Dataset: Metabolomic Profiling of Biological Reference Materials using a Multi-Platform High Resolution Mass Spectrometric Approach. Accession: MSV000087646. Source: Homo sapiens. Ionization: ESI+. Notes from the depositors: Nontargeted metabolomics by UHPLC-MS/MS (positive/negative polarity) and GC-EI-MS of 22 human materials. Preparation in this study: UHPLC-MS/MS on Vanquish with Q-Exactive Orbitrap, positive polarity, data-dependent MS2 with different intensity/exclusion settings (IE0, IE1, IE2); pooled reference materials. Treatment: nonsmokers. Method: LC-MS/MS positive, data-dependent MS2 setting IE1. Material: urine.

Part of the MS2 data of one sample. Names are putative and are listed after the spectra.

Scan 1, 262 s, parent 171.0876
55.054;22 | 72.044;253 = C3H6NO+ loss of C3H5N3O | 83.060;12 | 83.085;54 | 89.071;474 = C3H9N2O+ loss of C3H2N2O | 100.076;14 | 101.070;40 | 111.056;13 | 115.039;27 | 125.023;23 | 125.060;14 | 125.069;116 | 129.064;273 | 153.064;87 | 153.102;13 | 155.056;35 = C5H7N4O2+ loss of CH4 | 156.064;585 = C5H8N4O2+• | 171.088;999 = C6H11N4O2+ precursor
Scan 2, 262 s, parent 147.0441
91.054;146 = C7H7+ loss of C2O2 | 103.054;50 = C8H7+ loss of CO2 | 119.049;999 = C8H7O+ loss of CO | 123.965;23 | 128.951;77 | 147.044;370 = C9H7O2+ precursor
Scan 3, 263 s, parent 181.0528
61.891;59 | 69.034;750 = C4H5O+ loss of C2H8O3S | 71.049;187 = C4H7O+ loss of C2H6O3S | 77.006;999 = C2H5OS+ loss of C4H8O3 | 81.034;97 = C5H5O+ loss of CH8O3S | 87.044;328 = C4H7O2+ loss of C2H6O2S | 93.070;84 | 99.044;426 = C5H7O2+ loss of CH6O2S | 124.051;213 | 133.031;70 = C5H9O2S+ loss of CH4O2 | 135.056;82 | 138.066;79 | 138.986;93 | 139.040;82 | 142.061;103 | 145.032;85 = C6H9O2S+ loss of 2 H2O | 149.079;130 | 158.087;71 | 163.042;314 = C6H11O3S+ loss of H2O | 181.053;565 = C6H13O4S+ precursor
Scan 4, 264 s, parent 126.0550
55.054;18 = C4H7+ loss of C2HNO2 | 56.050;46 = C3H6N+ loss of C3H2O2 | 69.057;13 | 70.065;37 = C4H8N+ loss of C2O2 | 71.929;15 | 80.049;161 = C5H6N+ loss of CH2O2 | 81.033;23 = C5H5O+ loss of CH3NO | 82.065;23 = C5H8N+ loss of CO2 | 84.044;156 = C4H6NO+ loss of C2H2O | 84.081;22 | 84.960;120 | 89.940;44 | 98.060;100 = C5H8NO+ loss of CO | 102.948;31 | 102.956;28 | 102.970;19 | 104.975;12 | 107.950;68 | 108.045;65 = C6H6NO+ loss of H2O | 115.970;15 | 116.972;13 | 126.055;999 = C6H8NO2+ precursor
Scan 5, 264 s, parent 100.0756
54.034;14 = C3H4N+ loss of C2H6O | 54.042;12 | 55.055;51 = C4H7+ loss of CH3NO | 56.050;72 = C3H6N+ loss of C2H4O | 57.935;40 | 58.065;53 = C3H8N+ loss of C2H2O | 58.943;21 | 58.998;16 | 67.042;16 | 69.034;18 = C4H5O+ loss of CH5N | 70.037;17 | 72.044;60 = C3H6NO+ loss of C2H4 | 72.052;21 | 72.081;34 = C4H10N+ loss of CO | 77.008;28 | 82.014;19 | 82.029;13 | 82.065;70 = C5H8N+ loss of H2O | 83.073;32 | 83.085;32 | 93.956;17 | 100.076;999 = C5H10NO+ precursor
Scan 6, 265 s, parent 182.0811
91.054;31 = C7H7+ loss of C2H5NO3 | 119.049;133 = C8H7O+ loss of CH5NO2 | 123.044;273 = C7H7O2+ loss of C2H5NO | 136.076;999 = C8H10NO+ loss of CH2O2 | 147.044;175 = C9H7O2+ loss of H2O + NH3 | 165.055;594 = C9H9O3+ loss of NH3 | 182.081;75 = C9H12NO3+ precursor
Scan 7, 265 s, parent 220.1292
70.065;287 = C4H8N+ loss of C4H10N2O4 | 71.049;83 = C4H7O+ loss of C4H11N3O3 | 71.060;167 = C3H7N2+ loss of C5H11NO4 | 88.076;123 = C4H10NO+ loss of C4H8N2O3 | 158.129;47 = C7H16N3O+ loss of CH2O3 | 174.123;31 | 202.119;999 = C8H16N3O3+ loss of H2O | 220.131;101 = C8H18N3O4+ precursor
Scan 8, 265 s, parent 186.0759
55.935;24 | 60.045;34 = C2H6NO+ loss of C6H6O3 | 72.937;28 | 84.045;78 = C4H6NO+ loss of C4H6O3 | 85.028;226 = C4H5O2+ loss of C4H7NO2 | 90.948;28 | 98.060;48 = C5H8NO+ loss of C3H4O3 | 112.076;50 = C6H10NO+ loss of C2H2O3 | 114.055;277 = C5H8NO2+ loss of C3H4O2 | 126.055;227 = C6H8NO2+ loss of C2H4O2 | 128.071;178 = C6H10NO2+ loss of C2H2O2 | 130.087;76 = C6H12NO2+ loss of C2O2 | 138.054;32 = C7H8NO2+ loss of CH4O2 | 140.071;219 = C7H10NO2+ loss of CH2O2 | 140.107;43 | 144.065;95 = C6H10NO3+ loss of C2H2O | 158.081;607 = C7H12NO3+ loss of CO | 168.066;87 = C8H10NO3+ loss of H2O | 186.076;999 = C8H12NO4+ precursor

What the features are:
1 (171.0876): The ion is C6H11N4O2+.
2 (147.0441): The ion is C9H7O2+. Possibly formed in the source.
3 (181.0528): Best ion formula, uncertain: C6H13O4S+.
4 (126.0550): The ion is C6H8NO2+.
5 (100.0756): The ion is C5H10NO+.
6 (182.0811): C9H11NO3, seen as [M+H]+. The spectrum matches Tyrosine, NC(Cc1ccc(O)cc1)C(=O)O (MSI level 2).
7 (220.1292): C8H18N3O4+; most likely C8H17N3O4 as [M+H]+. No structure assigned. Likely class: Carboxylic acids and derivatives.
8 (186.0759): The ion is C8H12NO4+.
